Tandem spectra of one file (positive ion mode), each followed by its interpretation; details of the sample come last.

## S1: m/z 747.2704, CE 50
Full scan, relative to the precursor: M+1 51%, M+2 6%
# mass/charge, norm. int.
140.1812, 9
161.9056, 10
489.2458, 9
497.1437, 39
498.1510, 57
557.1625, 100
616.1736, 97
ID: Unassigned. RT = 5.5 min

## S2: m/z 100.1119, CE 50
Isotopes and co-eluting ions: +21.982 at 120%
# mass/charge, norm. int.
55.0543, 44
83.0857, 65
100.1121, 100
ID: The ion is C6H14N+. Estimated probability 1.00. RT = 5.5 min.
Fragment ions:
- 55.0543 C4H7+
- 83.0857 C6H11+
- 100.1121 precursor

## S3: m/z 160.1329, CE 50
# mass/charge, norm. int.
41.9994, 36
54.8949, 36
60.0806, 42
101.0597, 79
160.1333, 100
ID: The ion is C8H18NO2+. Estimated probability 1.00. RT = 5.5 min.
Fragment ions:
- 60.0806 C3H10N+
- 101.0597 C5H9O2+
- 160.1333 precursor

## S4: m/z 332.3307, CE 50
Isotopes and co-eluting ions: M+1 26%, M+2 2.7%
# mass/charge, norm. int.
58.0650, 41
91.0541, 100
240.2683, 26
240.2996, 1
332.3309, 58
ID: Benzyl-dimethyl-tetradecylammonium, CCCCCCCCCCCCCC[N+](C)(C)Cc1ccccc1 or a close isomer (C23H42N, [M]+). Estimated probability 0.97. RT = 5.5 min.
Fragment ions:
- 58.0650 C3H8N+
- 91.0541 C7H7+
- 240.2683 C16H34N+
- 332.3309 precursor
Candidates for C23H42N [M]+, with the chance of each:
- Benzyl-dimethyl-tetradecylammonium, CCCCCCCCCCCCCC[N+](C)(C)Cc1ccccc1: 97%
- not listed: 3%

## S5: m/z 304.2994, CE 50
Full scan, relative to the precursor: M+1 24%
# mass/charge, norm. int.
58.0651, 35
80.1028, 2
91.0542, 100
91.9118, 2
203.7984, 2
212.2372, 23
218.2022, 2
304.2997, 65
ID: The ion is C21H38N+. Likely class: Benzene and substituted derivatives. Estimated probability 1.00. RT = 5.5 min.
Fragment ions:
- 58.0651 C3H8N+
- 91.0542 C7H7+
- 212.2372 C14H30N+
- 304.2997 precursor

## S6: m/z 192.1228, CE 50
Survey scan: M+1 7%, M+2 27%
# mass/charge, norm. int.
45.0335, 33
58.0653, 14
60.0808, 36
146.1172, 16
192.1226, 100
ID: The ion is C8H18NO4+. Estimated probability 1.00. RT = 5.6 min.
Fragment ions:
- 45.0335 C2H5O+
- 58.0653 C3H8N+
- 60.0808 C3H10N+
- 146.1172 C7H16NO2+
- 192.1226 precursor

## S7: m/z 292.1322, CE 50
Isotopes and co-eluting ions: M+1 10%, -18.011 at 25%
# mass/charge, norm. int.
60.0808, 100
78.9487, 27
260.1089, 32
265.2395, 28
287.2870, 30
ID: Unassigned. RT = 5.6 min

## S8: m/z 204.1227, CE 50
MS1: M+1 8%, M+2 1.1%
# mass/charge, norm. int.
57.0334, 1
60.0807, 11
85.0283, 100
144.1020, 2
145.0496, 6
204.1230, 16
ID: The ion is C9H18NO4+. Estimated probability 1.00. RT = 5.6 min.
Fragment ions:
- 60.0807 C3H10N+
- 85.0283 C4H5O2+
- 145.0496 C6H9O4+
- 204.1230 precursor

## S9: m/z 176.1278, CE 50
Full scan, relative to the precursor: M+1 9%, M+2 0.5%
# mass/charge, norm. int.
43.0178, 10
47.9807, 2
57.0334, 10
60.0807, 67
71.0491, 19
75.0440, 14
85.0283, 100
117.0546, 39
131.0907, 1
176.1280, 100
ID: The ion is C8H18NO3+. Estimated probability 1.00. RT = 5.6 min.
Fragment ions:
- 43.0178 C2H3O+
- 57.0334 C3H5O+
- 60.0807 C3H10N+
- 71.0491 C4H7O+
- 75.0440 C3H7O2+
- 85.0283 C4H5O2+
- 117.0546 C5H9O3+
- 176.1280 precursor

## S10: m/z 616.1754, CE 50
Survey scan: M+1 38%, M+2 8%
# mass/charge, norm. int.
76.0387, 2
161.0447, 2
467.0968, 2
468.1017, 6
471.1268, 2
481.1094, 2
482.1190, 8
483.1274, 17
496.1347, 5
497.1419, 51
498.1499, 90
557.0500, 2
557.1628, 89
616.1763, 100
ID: No annotation. RT = 5.6 min

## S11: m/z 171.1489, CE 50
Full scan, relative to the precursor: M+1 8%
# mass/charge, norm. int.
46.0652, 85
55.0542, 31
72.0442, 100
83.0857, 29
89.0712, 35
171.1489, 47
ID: C9H18N2O, seen as [M+H]+; assigned to 3-Cyclohexyl-1,1-dimethylurea, CN(C)C(=O)NC1CCCCC1. Estimated probability 0.92. RT = 5.6 min.
Fragment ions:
- 46.0652 C2H8N+
- 55.0542 C4H7+
- 72.0442 C3H6NO+
- 83.0857 C6H11+ (*C1CCCCC1)
- 89.0712 C3H9N2O+
- 171.1489 precursor
Candidates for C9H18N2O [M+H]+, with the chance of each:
- 3-Cyclohexyl-1,1-dimethylurea, CN(C)C(=O)NC1CCCCC1: 92%
- not listed: 8%

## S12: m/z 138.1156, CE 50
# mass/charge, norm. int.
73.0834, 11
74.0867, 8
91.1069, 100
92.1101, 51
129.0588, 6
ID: Unassigned. RT = 5.6 min

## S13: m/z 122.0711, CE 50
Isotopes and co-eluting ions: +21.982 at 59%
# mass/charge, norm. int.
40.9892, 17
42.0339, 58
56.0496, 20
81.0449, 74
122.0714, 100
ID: The ion is C6H8N3+. Estimated probability 0.96. RT = 5.6 min.
Fragment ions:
- 42.0339 C2H4N+
- 56.0496 C3H6N+
- 81.0449 C4H5N2+
- 122.0714 precursor

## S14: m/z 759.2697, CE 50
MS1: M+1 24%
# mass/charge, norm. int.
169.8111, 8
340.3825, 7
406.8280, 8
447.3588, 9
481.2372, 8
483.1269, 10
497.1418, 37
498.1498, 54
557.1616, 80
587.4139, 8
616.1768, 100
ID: No annotation. RT = 5.6 min

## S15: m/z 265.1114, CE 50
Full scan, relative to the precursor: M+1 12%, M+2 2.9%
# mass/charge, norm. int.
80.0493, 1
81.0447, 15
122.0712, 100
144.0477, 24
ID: The ion is C12H17N4OS+. Likely class: Diazines. Estimated probability 1.00. RT = 5.6 min.
Fragment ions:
- 81.0447 C4H5N2+
- 122.0712 C6H8N3+
- 144.0477 C6H10NOS+

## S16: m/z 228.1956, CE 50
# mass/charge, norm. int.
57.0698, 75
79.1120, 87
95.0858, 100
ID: The ion is C13H26NO2+. Estimated probability 1.00. RT = 5.6 min.
Fragment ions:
- 57.0698 C4H9+
- 95.0858 C7H11+
Candidates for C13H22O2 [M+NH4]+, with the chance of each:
- Bornyl propanoate, CCC(=O)OC1CC2CCC1(C)C2(C)C: 31%
- not listed: 69%

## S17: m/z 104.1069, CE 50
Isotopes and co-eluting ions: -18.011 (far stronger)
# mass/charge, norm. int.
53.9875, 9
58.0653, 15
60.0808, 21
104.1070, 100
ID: The ion is C5H14NO+. Estimated probability 1.00. RT = 5.6 min.
Fragment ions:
- 58.0653 C3H8N+
- 60.0808 C3H10N+
- 104.1070 precursor

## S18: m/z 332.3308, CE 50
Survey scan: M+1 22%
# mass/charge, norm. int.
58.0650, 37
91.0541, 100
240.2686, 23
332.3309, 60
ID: Benzyl-dimethyl-tetradecylammonium, CCCCCCCCCCCCCC[N+](C)(C)Cc1ccccc1 or a close isomer (C23H42N, [M]+). Likely class: Benzene and substituted derivatives. Estimated probability 0.97. RT = 5.6 min.
Fragment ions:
- 58.0650 C3H8N+
- 91.0541 C7H7+
- 240.2686 C16H34N+
- 332.3309 precursor
Candidates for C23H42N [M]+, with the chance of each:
- Benzyl-dimethyl-tetradecylammonium, CCCCCCCCCCCCCC[N+](C)(C)Cc1ccccc1: 97%
- not listed: 3%

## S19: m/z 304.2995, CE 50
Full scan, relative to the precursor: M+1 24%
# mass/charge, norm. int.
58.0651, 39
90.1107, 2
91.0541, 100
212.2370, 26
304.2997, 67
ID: Benzododecinium, CCCCCCCCCCCC[N+](C)(C)Cc1ccccc1 or a close isomer (C21H38N, [M]+). Likely class: Benzene and substituted derivatives. Estimated probability 0.97. RT = 5.6 min.
Fragment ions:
- 58.0651 C3H8N+
- 91.0541 C7H7+
- 212.2370 C14H30N+
- 304.2997 precursor
Candidates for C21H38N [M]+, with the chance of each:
- Benzododecinium, CCCCCCCCCCCC[N+](C)(C)Cc1ccccc1: 97%
- not listed: 3%

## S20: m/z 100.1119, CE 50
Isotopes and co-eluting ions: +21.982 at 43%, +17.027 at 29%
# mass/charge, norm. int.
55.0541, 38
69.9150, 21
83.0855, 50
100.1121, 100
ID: The ion is C6H14N+. Estimated probability 1.00. RT = 5.6 min.
Fragment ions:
- 55.0541 C4H7+
- 83.0855 C6H11+
- 100.1121 precursor

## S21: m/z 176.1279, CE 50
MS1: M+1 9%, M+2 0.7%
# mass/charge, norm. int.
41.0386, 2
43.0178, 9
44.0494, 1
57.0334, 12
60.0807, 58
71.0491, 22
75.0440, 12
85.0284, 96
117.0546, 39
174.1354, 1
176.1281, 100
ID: The ion is C8H18NO3+. Estimated probability 1.00. RT = 5.6 min.
Fragment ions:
- 43.0178 C2H3O+
- 57.0334 C3H5O+
- 60.0807 C3H10N+
- 71.0491 C4H7O+
- 75.0440 C3H7O2+
- 85.0284 C4H5O2+
- 117.0546 C5H9O3+
- 176.1281 precursor

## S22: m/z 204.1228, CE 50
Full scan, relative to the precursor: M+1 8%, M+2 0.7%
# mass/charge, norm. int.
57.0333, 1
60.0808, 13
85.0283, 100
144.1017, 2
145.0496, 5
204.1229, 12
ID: C9H17NO4, seen as [M+H]+. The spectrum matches Acetylcarnitine, CC(=O)OC(CC(=O)[O-])C[N+](C)(C)C (MSI level 2). RT = 5.6 min.
Fragment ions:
- 57.0333 C3H5O+
- 60.0808 C3H10N+ protonated trimethylamine
- 85.0283 C4H5O2+ acylcarnitine marker
- 144.1017 C7H14NO2+
- 145.0496 C6H9O4+
- 204.1229 precursor

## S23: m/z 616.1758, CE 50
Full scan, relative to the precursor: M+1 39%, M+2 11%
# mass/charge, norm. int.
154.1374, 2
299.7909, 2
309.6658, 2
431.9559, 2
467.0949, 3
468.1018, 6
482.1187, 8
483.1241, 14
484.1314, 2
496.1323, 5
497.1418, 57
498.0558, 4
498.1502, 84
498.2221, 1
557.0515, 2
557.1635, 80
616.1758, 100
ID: No confident match or formula. RT = 5.6 min

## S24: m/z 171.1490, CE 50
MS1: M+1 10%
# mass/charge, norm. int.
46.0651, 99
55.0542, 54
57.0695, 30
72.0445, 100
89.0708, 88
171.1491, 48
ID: C9H18N2O, seen as [M+H]+; assigned to 3-Cyclohexyl-1,1-dimethylurea, CN(C)C(=O)NC1CCCCC1. Estimated probability 0.91. RT = 5.6 min.
Fragment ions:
- 46.0651 C2H8N+
- 55.0542 C4H7+
- 57.0695 C4H9+
- 72.0445 C3H6NO+
- 89.0708 C3H9N2O+
- 171.1491 precursor
Candidates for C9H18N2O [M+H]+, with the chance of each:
- 3-Cyclohexyl-1,1-dimethylurea, CN(C)C(=O)NC1CCCCC1: 91%
- not listed: 9%

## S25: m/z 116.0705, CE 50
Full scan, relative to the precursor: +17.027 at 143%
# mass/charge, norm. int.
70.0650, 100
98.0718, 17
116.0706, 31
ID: C5H9NO2, seen as [M+H]+; assigned to Proline, O=C(O)C1CCCN1. Estimated probability 0.96. RT = 5.6 min.
Fragment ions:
- 70.0650 C4H8N+ pyrrolinium (proline/pyrrolidine immonium)
- 116.0706 precursor
Candidates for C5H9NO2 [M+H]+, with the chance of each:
- Proline, O=C(O)C1CCCN1: 96%
- not listed: 4%

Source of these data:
Organism: Homo sapiens (uninfected)
Mass spectrometer: Thermo Orbitrap Exploris 240
Run details: health: uninfected; time: 12 h; dose: 41 µM; material: red blood cells; chromatography: HILIC; Atlantis Premier BEH Z-HILIC (100 x 2.1mm, 1.7um)
Data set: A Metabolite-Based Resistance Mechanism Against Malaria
